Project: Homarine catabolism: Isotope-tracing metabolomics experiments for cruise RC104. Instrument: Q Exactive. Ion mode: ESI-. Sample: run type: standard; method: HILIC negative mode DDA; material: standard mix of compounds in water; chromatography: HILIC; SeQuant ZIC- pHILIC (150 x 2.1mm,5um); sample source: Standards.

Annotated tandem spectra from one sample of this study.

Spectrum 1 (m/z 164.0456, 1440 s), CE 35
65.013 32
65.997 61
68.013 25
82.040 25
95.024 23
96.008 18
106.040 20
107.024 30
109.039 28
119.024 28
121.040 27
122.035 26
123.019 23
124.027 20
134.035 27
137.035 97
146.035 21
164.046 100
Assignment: Precursor ion composition C7H6N3O2-; no structure assigned.

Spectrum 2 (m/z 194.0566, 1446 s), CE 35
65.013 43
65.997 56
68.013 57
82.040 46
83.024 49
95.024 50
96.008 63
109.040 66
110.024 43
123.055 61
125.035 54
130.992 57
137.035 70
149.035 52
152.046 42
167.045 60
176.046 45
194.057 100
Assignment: Formula only (level 4): ion C8H8N3O3-; adduct uncertain.

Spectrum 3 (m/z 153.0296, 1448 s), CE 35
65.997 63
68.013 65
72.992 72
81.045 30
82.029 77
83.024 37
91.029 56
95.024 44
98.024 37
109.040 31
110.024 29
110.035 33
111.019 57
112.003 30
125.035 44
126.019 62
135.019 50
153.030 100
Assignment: Ion formula C6H5N2O3-; adduct and structure open. This ion alone may not settle the call. Confidence 0.93.
